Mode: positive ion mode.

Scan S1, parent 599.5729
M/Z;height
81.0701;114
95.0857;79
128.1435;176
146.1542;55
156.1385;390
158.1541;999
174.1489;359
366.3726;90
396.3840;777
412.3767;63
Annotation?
Best formula C36H74N2O4 as [M+H]+; not identified further. RT = 359 s.
Annotated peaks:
81.0701 C6H9+
95.0857 C7H11+
128.1435 C8H18N+
146.1542 C8H20NO+
156.1385 C9H18NO+
158.1541 C9H20NO+
174.1489 C9H20NO2+
366.3726 C24H48NO+
396.3840 C25H50NO2+
412.3767 C25H50NO3+ (C11H25NO lost)

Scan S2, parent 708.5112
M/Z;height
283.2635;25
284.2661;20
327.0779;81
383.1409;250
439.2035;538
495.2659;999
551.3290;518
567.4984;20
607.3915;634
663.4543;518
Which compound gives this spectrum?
Unknown. RT = 367 s

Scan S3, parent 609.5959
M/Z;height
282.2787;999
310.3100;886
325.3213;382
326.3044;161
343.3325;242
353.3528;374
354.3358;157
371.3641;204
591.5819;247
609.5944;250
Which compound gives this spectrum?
Likely formula C38H76N2O3 ([M+H]+, ion C38H77N2O3+). Class: Fatty Acyls. RT = 377 s.
Annotated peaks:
282.2787 C18H36NO+
310.3100 C20H40NO+
325.3213 C20H41N2O+
326.3044 C20H40NO2+
343.3325 C20H43N2O2+
353.3528 C22H45N2O+
354.3358 C22H44NO2+
371.3641 C22H47N2O2+
591.5819 C38H75N2O2+ (H2O lost)
609.5944 precursor

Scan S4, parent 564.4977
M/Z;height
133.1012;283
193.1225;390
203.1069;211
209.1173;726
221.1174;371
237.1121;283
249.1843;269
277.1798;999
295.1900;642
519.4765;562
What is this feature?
Likely formula C35H62O4 ([M+NH4]+, ion C35H66NO4+). RT = 395 s.
Annotated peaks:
133.1012 C10H13+
193.1225 C12H17O2+
203.1069 C13H15O2+
209.1173 C12H17O3+
221.1174 C13H17O3+
237.1121 C13H17O4+
249.1843 C16H25O2+
277.1798 C17H25O3+
295.1900 C17H27O4+
519.4765 C34H63O3+ (CH3NO lost)

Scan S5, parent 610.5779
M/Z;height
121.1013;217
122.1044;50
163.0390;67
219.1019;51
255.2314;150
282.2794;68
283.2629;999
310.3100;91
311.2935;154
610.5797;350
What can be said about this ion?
The ion is C38H76NO4+. RT = 396 s.
Annotated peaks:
121.1013 C9H13+
255.2314 C16H31O2+
282.2794 C18H36NO+
283.2629 C18H35O2+
310.3100 C20H40NO+
311.2935 C20H39O2+
610.5797 precursor
Ranked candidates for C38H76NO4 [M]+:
bis(2-hexadecanoyloxyethyl)-dimethylazanium, CCCCCCCCCCCCCCCC(=O)OCC[N+](C)(C)CCOC(=O)CCCCCCCCCCCCCCC 0.18
other 0.82

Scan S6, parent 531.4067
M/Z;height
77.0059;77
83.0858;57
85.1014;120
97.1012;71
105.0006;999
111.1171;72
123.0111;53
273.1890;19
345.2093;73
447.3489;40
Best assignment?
Likely formula C30H58O5S ([M+H]+, ion C30H59O5S+). Class: Carboxylic acids and derivatives. RT = 396 s.
Annotated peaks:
77.0059 C2H5OS+
83.0858 C6H11+
85.1014 C6H13+
97.1012 C7H13+
105.0006 C3H5O2S+
111.1171 C8H15+
123.0111 C3H7O3S+
345.2093 C18H33O4S+ (C12H26O lost)
Ranked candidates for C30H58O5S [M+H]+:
Didodecyl 3,3'-sulphinylbispropionate, CCCCCCCCCCCCOC(=O)CC[S+]([O-])CCC(=O)OCCCCCCCCCCCC 0.44
CCCCCCCCCCCCOC(=O)CCSCCC(=O)OCCCCCCC(O)CCCCC 0.04
CCCCCCCCCCCCOC(=O)CCSCC(O)C(=O)OCCCCCCCCCCCC 0.03
CCCCCCCCCCCCOC(=O)CCSCCC(=O)OCCCCCCCCCCCCO (in silico) 0.03
other 0.46

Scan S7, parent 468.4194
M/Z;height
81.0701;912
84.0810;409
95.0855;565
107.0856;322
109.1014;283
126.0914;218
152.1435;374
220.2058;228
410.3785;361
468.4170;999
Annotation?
Likely formula C32H53NO ([M+H]+, ion C32H54NO+). Class: Prenol lipids. RT = 400 s.
Annotated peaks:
81.0701 C6H9+
84.0810 C5H10N+
95.0855 C7H11+
107.0856 C8H11+
109.1014 C8H13+
126.0914 C7H12NO+
152.1435 C10H18N+
220.2058 C15H26N+
410.3785 C29H48N+ (C3H6O lost)
468.4170 precursor

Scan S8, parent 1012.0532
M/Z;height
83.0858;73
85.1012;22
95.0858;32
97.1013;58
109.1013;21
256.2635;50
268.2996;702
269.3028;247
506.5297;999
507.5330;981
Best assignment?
The ion is C68H135N2O2+. RT = 420 s.
Annotated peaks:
83.0858 C6H11+
97.1013 C7H13+
256.2635 C16H34NO+
268.2996 C18H38N+
506.5297 C34H68NO+

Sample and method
Mass spectrometer: Q-Exactive
Study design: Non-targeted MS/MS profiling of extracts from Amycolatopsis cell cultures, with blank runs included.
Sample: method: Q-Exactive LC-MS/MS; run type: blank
Study: Amycolatopsis Extracts
